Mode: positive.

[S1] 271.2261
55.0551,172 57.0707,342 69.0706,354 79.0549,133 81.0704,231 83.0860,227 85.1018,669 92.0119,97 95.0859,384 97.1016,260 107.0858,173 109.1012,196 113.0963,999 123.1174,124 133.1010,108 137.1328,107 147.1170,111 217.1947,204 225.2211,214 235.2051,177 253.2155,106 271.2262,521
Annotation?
Ion C16H31O3+, likely [M+H]+ of C16H30O3; structure open. Observed at 1983 s.
Peak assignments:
m/z 271.2262 C16H31O3+ precursor
m/z 225.2211 C15H29O+ (loss of CH2O2)
m/z 217.1947 C16H25+ (loss of 3 H2O)
m/z 147.1170 C11H15+
m/z 137.1328 C10H17+
m/z 133.1010 C10H13+
m/z 123.1174 C9H15+
m/z 113.0963 C7H13O+
m/z 109.1012 C8H13+
m/z 107.0858 C8H11+
m/z 97.1016 C7H13+
m/z 95.0859 C7H11+
m/z 85.1018 C6H13+
m/z 83.0860 C6H11+
m/z 81.0704 C6H9+
m/z 79.0549 C6H7+
m/z 69.0706 C5H9+
m/z 57.0707 C4H9+
m/z 55.0551 C4H7+
Candidates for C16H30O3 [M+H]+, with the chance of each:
10-keto palmitic acid, CCCCCCC(=O)CCCCCCCCC(=O)O, p=30%
not listed, p=70%

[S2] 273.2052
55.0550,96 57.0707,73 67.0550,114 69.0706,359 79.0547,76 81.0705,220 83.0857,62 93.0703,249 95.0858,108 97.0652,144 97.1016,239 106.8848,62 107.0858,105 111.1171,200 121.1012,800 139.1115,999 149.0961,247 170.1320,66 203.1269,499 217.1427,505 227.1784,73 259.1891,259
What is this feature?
Ion C15H29O4+, likely [M+H]+ of C15H28O4; structure open. Observed at 2170 s.
Peak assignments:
m/z 149.0961 C10H13O+
m/z 139.1115 C9H15O+
m/z 121.1012 C9H13+
m/z 111.1171 C8H15+
m/z 107.0858 C8H11+
m/z 97.1016 C7H13+
m/z 97.0652 C6H9O+
m/z 95.0858 C7H11+
m/z 93.0703 C7H9+
m/z 83.0857 C6H11+
m/z 81.0705 C6H9+
m/z 79.0547 C6H7+
m/z 69.0706 C5H9+
m/z 67.0550 C5H7+
m/z 57.0707 C4H9+
m/z 55.0550 C4H7+
Candidates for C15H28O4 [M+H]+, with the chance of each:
10-O-butyl 1-O-methyl decanedioate, CCCCOC(=O)CCCCCCCCC(=O)OC, p=48%
not listed, p=52%

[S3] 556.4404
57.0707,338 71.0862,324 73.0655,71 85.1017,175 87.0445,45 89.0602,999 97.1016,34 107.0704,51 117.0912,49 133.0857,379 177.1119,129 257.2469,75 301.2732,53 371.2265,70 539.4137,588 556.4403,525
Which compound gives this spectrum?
Ion C28H62NO9+, likely [M+NH4]+ of C28H58O9; structure open. Observed at 2278 s.
Peak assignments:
m/z 556.4403 C28H62NO9+ precursor
m/z 177.1119 C8H17O4+
m/z 133.0857 C6H13O3+
m/z 117.0912 C6H13O2+
m/z 107.0704 C4H11O3+
m/z 89.0602 C4H9O2+
m/z 87.0445 C4H7O2+
m/z 85.1017 C6H13+
m/z 73.0655 C4H9O+
m/z 71.0862 C5H11+
m/z 57.0707 C4H9+
Candidates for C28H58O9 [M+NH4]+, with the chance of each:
Octaethylene glycol monododecyl ether, CCCCCCCCCCCCOCCOCCOCCOCCOCCOCCOCCOCCO, p=53%
not listed, p=47%

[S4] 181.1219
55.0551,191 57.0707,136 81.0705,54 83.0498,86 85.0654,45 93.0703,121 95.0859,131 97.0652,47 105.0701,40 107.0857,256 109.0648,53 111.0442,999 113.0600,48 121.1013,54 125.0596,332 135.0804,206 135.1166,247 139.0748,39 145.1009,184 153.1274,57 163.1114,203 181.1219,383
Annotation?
Ion formula C11H17O2+; adduct and structure open. Observed at 1305 s.
Peak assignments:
m/z 181.1219 C11H17O2+ precursor
m/z 163.1114 C11H15O+ (loss of H2O)
m/z 153.1274 C10H17O+ (loss of CO)
m/z 145.1009 C11H13+ (loss of 2 H2O)
m/z 135.1166 C10H15+ (loss of CH2O2)
m/z 135.0804 C9H11O+ (loss of C2H6O)
m/z 125.0596 C7H9O2+ (loss of C4H8)
m/z 121.1013 C9H13+ (loss of C2H4O2)
m/z 113.0600 C6H9O2+ (loss of C5H8)
m/z 111.0442 C6H7O2+ (loss of C5H10)
m/z 109.0648 C7H9O+ (loss of C4H8O)
m/z 107.0857 C8H11+ (loss of C3H6O2)
m/z 97.0652 C6H9O+ (loss of C5H8O)
m/z 95.0859 C7H11+ (loss of C4H6O2)
m/z 93.0703 C7H9+ (loss of C4H8O2)
m/z 85.0654 C5H9O+ (loss of C6H8O)
m/z 83.0498 C5H7O+ (loss of C6H10O)
m/z 81.0705 C6H9+
m/z 57.0707 C4H9+
m/z 55.0551 C4H7+

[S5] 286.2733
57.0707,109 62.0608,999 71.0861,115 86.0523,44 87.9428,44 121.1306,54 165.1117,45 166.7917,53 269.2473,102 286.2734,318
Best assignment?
NAE 15:0, C17H35NO2, [M+H]+; N-acylethanolamine by its class-specific fragments. Branching and the place of the chain on the backbone are not determined. Observed at 2167 s.
Peak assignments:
m/z 286.2734 C17H36NO2+ precursor
m/z 269.2473 C17H33O2+ (loss of NH3)
m/z 71.0861 C5H11+
m/z 62.0608 C2H8NO+
m/z 57.0707 C4H9+

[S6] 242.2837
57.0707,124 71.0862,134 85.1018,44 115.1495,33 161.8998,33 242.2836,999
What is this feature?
Ion formula C16H36N+; adduct and structure open. Observed at 1749 s.
Peak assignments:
m/z 242.2836 C16H36N+ precursor
m/z 85.1018 C6H13+
m/z 71.0862 C5H11+
m/z 57.0707 C4H9+

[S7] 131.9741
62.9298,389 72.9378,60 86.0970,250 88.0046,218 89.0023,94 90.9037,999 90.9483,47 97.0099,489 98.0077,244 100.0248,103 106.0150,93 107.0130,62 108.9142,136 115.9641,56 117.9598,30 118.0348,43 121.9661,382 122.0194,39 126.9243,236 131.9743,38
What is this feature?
No annotation. Observed at 1965 s.

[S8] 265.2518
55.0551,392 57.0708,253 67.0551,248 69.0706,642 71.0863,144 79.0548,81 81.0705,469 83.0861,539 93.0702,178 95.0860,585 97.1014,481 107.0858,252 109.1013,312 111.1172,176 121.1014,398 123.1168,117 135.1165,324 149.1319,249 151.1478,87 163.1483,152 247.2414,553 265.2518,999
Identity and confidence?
Ion formula C18H33O+; adduct and structure open. Observed at 2151 s.
Peak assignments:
m/z 265.2518 C18H33O+ precursor
m/z 163.1483 C12H19+
m/z 151.1478 C11H19+
m/z 149.1319 C11H17+
m/z 135.1165 C10H15+
m/z 123.1168 C9H15+
m/z 121.1014 C9H13+
m/z 111.1172 C8H15+
m/z 109.1013 C8H13+
m/z 107.0858 C8H11+
m/z 97.1014 C7H13+
m/z 95.0860 C7H11+
m/z 93.0702 C7H9+
m/z 83.0861 C6H11+
m/z 81.0705 C6H9+
m/z 79.0548 C6H7+
m/z 71.0863 C5H11+
m/z 69.0706 C5H9+
m/z 67.0551 C5H7+
m/z 57.0708 C4H9+
m/z 55.0551 C4H7+

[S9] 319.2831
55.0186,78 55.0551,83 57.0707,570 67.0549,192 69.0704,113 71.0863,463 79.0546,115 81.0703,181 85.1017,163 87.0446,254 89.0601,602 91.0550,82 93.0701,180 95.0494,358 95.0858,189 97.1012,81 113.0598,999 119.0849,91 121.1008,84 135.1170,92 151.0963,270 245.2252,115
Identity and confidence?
Ion C18H39O4+, likely [M+H]+ of C18H38O4; structure open. Observed at 2261 s.
Peak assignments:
m/z 151.0963 C6H15O4+
m/z 135.1170 C10H15+
m/z 121.1008 C9H13+
m/z 119.0849 C9H11+
m/z 113.0598 C6H9O2+
m/z 97.1012 C7H13+
m/z 95.0858 C7H11+
m/z 95.0494 C6H7O+
m/z 93.0701 C7H9+
m/z 91.0550 C7H7+
m/z 87.0446 C4H7O2+
m/z 85.1017 C6H13+
m/z 81.0703 C6H9+
m/z 79.0546 C6H7+
m/z 71.0863 C5H11+
m/z 69.0704 C5H9+
m/z 67.0549 C5H7+
m/z 57.0707 C4H9+
m/z 55.0551 C4H7+
m/z 55.0186 C3H3O+

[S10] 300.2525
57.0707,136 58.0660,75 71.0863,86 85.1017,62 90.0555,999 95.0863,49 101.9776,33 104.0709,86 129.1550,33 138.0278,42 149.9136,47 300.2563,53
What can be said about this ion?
Ion C17H34NO3+, likely [M+H]+ of C17H33NO3; structure open. Observed at 2196 s.
Peak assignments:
m/z 300.2563 C17H34NO3+ precursor
m/z 104.0709 C4H10NO2+
m/z 95.0863 C7H11+
m/z 90.0555 C3H8NO2+
m/z 85.1017 C6H13+
m/z 71.0863 C5H11+
m/z 58.0660 C3H8N+
m/z 57.0707 C4H9+

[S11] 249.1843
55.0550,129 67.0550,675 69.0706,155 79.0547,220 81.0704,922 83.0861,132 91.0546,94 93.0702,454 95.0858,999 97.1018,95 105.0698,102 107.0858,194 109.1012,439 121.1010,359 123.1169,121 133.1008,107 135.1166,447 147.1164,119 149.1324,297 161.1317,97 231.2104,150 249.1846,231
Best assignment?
Ion formula C16H25O2+; adduct and structure open. Observed at 1649 s.
Peak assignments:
m/z 249.1846 C16H25O2+ precursor
m/z 149.1324 C11H17+
m/z 147.1164 C11H15+
m/z 135.1166 C10H15+
m/z 133.1008 C10H13+
m/z 123.1169 C9H15+
m/z 121.1010 C9H13+
m/z 109.1012 C8H13+
m/z 107.0858 C8H11+
m/z 105.0698 C8H9+
m/z 97.1018 C7H13+
m/z 95.0858 C7H11+
m/z 93.0702 C7H9+
m/z 91.0546 C7H7+
m/z 83.0861 C6H11+
m/z 81.0704 C6H9+
m/z 79.0547 C6H7+
m/z 69.0706 C5H9+
m/z 67.0550 C5H7+
m/z 55.0550 C4H7+

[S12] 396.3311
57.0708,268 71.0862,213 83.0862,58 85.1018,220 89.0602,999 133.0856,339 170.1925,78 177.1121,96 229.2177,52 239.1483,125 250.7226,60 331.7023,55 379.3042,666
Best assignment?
Ion C20H46NO6+, likely [M+NH4]+ of C20H42O6; structure open. Observed at 1978 s.
Peak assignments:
m/z 177.1121 C8H17O4+
m/z 133.0856 C6H13O3+
m/z 89.0602 C4H9O2+
m/z 85.1018 C6H13+
m/z 83.0862 C6H11+
m/z 71.0862 C5H11+
m/z 57.0708 C4H9+
Candidates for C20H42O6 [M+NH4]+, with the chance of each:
2-[2-[2-[2-(2-decoxyethoxy)ethoxy]ethoxy]ethoxy]ethanol, CCCCCCCCCCOCCOCCOCCOCCOCCO, p=52%
CCCCC(C)CCCCOCCOCCOCCOCCOCCO, p=6%
CCCCCCC(C)CCOCCOCCOCCOCCOCCO, p=5%
CC(C)CCCCCCCOCCOCCOCCOCCOCCO, p=4%
CCCCCC(C)CCCOCCOCCOCCOCCOCCO, p=4%
not listed, p=29%

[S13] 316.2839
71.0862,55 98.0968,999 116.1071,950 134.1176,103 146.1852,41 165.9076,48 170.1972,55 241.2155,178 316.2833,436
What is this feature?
Ion C18H38NO3+, likely [M+H]+ of C18H37NO3; structure open. Likely class: Fatty Acyls. Observed at 1682 s.
Peak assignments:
m/z 316.2833 C18H38NO3+ precursor
m/z 134.1176 C6H16NO2+
m/z 116.1071 C6H14NO+
m/z 98.0968 C6H12N+
m/z 71.0862 C5H11+
Candidates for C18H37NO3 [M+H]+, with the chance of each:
N,N-bis(2-hydroxypropyl)dodecanamide, CCCCCCCCCCCC(=O)N(CC(C)O)CC(C)O, p=24%
not listed, p=76%

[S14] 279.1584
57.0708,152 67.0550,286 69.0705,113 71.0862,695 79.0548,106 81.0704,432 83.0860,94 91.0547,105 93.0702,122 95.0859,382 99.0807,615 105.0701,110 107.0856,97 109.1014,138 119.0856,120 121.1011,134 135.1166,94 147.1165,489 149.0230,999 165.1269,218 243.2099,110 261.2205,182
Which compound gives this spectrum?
Ion C16H23O4+, likely [M+H]+ of C16H22O4; structure open. Observed at 2103 s.
Peak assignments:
m/z 165.1269 C11H17O+
m/z 149.0230 C8H5O3+
m/z 147.1165 C11H15+
m/z 135.1166 C10H15+
m/z 121.1011 C9H13+
m/z 119.0856 C9H11+
m/z 109.1014 C8H13+
m/z 107.0856 C8H11+
m/z 105.0701 C8H9+
m/z 99.0807 C6H11O+
m/z 95.0859 C7H11+
m/z 93.0702 C7H9+
m/z 91.0547 C7H7+
m/z 83.0860 C6H11+
m/z 81.0704 C6H9+
m/z 79.0548 C6H7+
m/z 71.0862 C5H11+
m/z 69.0705 C5H9+
m/z 67.0550 C5H7+
m/z 57.0708 C4H9+
Candidates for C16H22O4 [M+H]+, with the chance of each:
1-pent-4-ynoyloxyhexyl pent-4-ynoate, C#CCCC(=O)OC(CCCCC)OC(=O)CCC#C, p=8%
bis(but-2-ynyl) octanedioate, CC#CCOC(=O)CCCCCCC(=O)OCC#CC, p=4%
not listed, p=88%

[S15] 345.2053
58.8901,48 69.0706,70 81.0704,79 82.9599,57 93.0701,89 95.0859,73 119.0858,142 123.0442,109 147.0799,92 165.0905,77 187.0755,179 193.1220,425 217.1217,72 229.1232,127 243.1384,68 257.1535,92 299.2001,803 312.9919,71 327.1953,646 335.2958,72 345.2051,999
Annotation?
C21H28O4, seen as [M+H]+. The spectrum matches 11-Nor-9-carboxy-.DELTA.9-THC, CCCCCc1cc(O)c2c(c1)OC(C)(C)C1CCC(C(=O)O)=CC21 (MSI level 2). Observed at 1969 s.
Peak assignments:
m/z 345.2051 C21H29O4+ precursor
m/z 327.1953 C21H27O3+ (loss of H2O)
m/z 257.1535 C17H21O2+ (loss of C4H8O2)
m/z 229.1232 C15H17O2+
m/z 193.1220 C12H17O2+
m/z 187.0755 C12H11O2+
m/z 165.0905 C10H13O2+
m/z 147.0799 C10H11O+
m/z 123.0442 C7H7O2+
m/z 119.0858 C9H11+
m/z 95.0859 C7H11+
m/z 69.0706 C5H9+

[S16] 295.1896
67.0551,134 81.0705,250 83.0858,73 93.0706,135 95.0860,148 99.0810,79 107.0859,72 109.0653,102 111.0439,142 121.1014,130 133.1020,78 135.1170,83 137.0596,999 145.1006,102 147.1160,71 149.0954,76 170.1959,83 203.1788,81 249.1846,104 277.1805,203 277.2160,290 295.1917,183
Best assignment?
Ion formula C17H27O4+; adduct and structure open. Observed at 1431 s.
Peak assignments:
m/z 295.1917 C17H27O4+ precursor
m/z 277.1805 C17H25O3+ (loss of H2O)
m/z 249.1846 C16H25O2+ (loss of CH2O2)
m/z 145.1006 C11H13+
m/z 137.0596 C8H9O2+
m/z 135.1170 C10H15+
m/z 133.1020 C10H13+
m/z 121.1014 C9H13+
m/z 111.0439 C6H7O2+
m/z 109.0653 C7H9O+
m/z 107.0859 C8H11+
m/z 99.0810 C6H11O+
m/z 95.0860 C7H11+
m/z 93.0706 C7H9+
m/z 83.0858 C6H11+
m/z 81.0705 C6H9+
m/z 67.0551 C5H7+

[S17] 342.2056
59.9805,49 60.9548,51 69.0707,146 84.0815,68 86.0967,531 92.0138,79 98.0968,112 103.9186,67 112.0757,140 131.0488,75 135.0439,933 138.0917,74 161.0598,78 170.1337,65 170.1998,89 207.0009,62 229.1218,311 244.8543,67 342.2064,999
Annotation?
Ion formula C21H28NO3+; adduct and structure open. Likely class: Benzodioxoles. Observed at 2014 s.
Peak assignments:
m/z 342.2064 C21H28NO3+ precursor
m/z 229.1218 C15H17O2+
m/z 161.0598 C10H9O2+
m/z 138.0917 C8H12NO+
m/z 135.0439 C8H7O2+
m/z 131.0488 C9H7O+
m/z 112.0757 C6H10NO+
m/z 98.0968 C6H12N+
m/z 86.0967 C5H12N+
m/z 84.0815 C5H10N+
m/z 69.0707 C5H9+

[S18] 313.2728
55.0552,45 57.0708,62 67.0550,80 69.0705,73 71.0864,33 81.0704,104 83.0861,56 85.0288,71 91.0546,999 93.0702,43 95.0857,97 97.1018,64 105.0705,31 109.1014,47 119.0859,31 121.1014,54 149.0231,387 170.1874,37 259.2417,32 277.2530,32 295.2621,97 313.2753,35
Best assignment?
Ion formula C19H37O3+; adduct and structure open. Observed at 2090 s.
Peak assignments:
m/z 313.2753 C19H37O3+ precursor
m/z 121.1014 C9H13+
m/z 109.1014 C8H13+
m/z 97.1018 C7H13+
m/z 95.0857 C7H11+
m/z 93.0702 C7H9+
m/z 91.0546 C7H7+
m/z 85.0288 C4H5O2+
m/z 83.0861 C6H11+
m/z 81.0704 C6H9+
m/z 69.0705 C5H9+
m/z 67.0550 C5H7+
m/z 57.0708 C4H9+
m/z 55.0552 C4H7+

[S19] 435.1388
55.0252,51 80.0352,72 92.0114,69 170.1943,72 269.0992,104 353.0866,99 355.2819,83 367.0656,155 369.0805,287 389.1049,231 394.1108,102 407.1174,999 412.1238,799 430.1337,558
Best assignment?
No confident match or formula. Observed at 1958 s.

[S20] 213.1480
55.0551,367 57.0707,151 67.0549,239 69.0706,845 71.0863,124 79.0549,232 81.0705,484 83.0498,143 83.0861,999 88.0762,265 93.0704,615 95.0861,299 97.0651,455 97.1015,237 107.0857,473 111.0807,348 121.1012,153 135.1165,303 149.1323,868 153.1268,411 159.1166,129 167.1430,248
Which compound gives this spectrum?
Neutral formula C12H22O4 ([M+H-H2O]+); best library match Dodecanedioic acid, SMILES O=C(O)CCCCCCCCCCC(=O)O. Lipid shorthand: FA 12:1;O2. Chain isomers are possible. Observed at 1242 s.
Peak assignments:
m/z 167.1430 C11H19O+ (loss of CH2O2)
m/z 159.1166 C12H15+ (loss of 3 H2O)
m/z 149.1323 C11H17+ (loss of CH2O2 + H2O)
m/z 135.1165 C10H15+ (loss of C2H6O3)
m/z 121.1012 C9H13+ (loss of C3H8O3)
m/z 111.0807 C7H11O+
m/z 107.0857 C8H11+
m/z 97.1015 C7H13+
m/z 97.0651 C6H9O+
m/z 95.0861 C7H11+
m/z 93.0704 C7H9+
m/z 83.0861 C6H11+
m/z 83.0498 C5H7O+
m/z 81.0705 C6H9+
m/z 79.0549 C6H7+
m/z 71.0863 C5H11+
m/z 69.0706 C5H9+
m/z 67.0549 C5H7+
m/z 57.0707 C4H9+
m/z 55.0551 C4H7+

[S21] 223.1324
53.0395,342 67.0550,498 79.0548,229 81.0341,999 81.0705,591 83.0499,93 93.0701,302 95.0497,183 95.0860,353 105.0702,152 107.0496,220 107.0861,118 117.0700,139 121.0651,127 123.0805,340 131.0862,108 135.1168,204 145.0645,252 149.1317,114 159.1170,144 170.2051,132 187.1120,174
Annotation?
Ion formula C13H19O3+; adduct and structure open. Observed at 1259 s.
Peak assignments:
m/z 187.1120 C13H15O+ (loss of 2 H2O)
m/z 159.1170 C12H15+ (loss of CH2O2 + H2O)
m/z 145.0645 C10H9O+ (loss of C3H10O2)
m/z 135.1168 C10H15+ (loss of C3H4O3)
m/z 131.0862 C10H11+ (loss of C3H8O3)
m/z 123.0805 C8H11O+
m/z 121.0651 C8H9O+
m/z 117.0700 C9H9+
m/z 107.0861 C8H11+
m/z 107.0496 C7H7O+
m/z 105.0702 C8H9+
m/z 95.0860 C7H11+
m/z 95.0497 C6H7O+
m/z 93.0701 C7H9+
m/z 83.0499 C5H7O+
m/z 81.0705 C6H9+
m/z 81.0341 C5H5O+
m/z 79.0548 C6H7+
m/z 67.0550 C5H7+
m/z 53.0395 C4H5+

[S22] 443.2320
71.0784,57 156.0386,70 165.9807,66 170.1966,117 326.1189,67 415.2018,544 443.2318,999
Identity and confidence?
Ion formula C28H31N2O3+; adduct and structure open. Observed at 1709 s.
Peak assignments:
m/z 443.2318 C28H31N2O3+ precursor
m/z 415.2018 C26H27N2O3+ (loss of C2H4)
m/z 326.1189 C22H16NO2+

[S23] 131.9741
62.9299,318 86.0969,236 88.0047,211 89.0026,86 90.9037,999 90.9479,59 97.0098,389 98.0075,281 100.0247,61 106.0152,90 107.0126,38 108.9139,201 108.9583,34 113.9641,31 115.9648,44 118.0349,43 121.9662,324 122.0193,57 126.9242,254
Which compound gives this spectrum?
Not annotated. Observed at 1886 s.

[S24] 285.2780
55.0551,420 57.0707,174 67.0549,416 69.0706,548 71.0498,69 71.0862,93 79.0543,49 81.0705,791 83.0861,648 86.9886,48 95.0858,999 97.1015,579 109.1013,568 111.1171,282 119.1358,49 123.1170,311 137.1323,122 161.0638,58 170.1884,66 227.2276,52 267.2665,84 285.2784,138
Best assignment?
Ion formula C18H37O2+; adduct and structure open. Likely class: Fatty Acyls. Observed at 2137 s.
Peak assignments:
m/z 285.2784 C18H37O2+ precursor
m/z 137.1323 C10H17+
m/z 123.1170 C9H15+
m/z 111.1171 C8H15+
m/z 109.1013 C8H13+
m/z 97.1015 C7H13+
m/z 95.0858 C7H11+
m/z 83.0861 C6H11+
m/z 81.0705 C6H9+
m/z 79.0543 C6H7+
m/z 71.0862 C5H11+
m/z 71.0498 C4H7O+
m/z 69.0706 C5H9+
m/z 67.0549 C5H7+
m/z 57.0707 C4H9+
m/z 55.0551 C4H7+

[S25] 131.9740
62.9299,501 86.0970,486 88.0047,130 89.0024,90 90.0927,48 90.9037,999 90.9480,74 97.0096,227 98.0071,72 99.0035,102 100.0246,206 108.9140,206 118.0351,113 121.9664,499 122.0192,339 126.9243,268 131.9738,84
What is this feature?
Unassigned. Observed at 1752 s.

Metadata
MS platform: Q Exactive
Method: iterative inclusion list acquisition
Material: sewage sludge
Study: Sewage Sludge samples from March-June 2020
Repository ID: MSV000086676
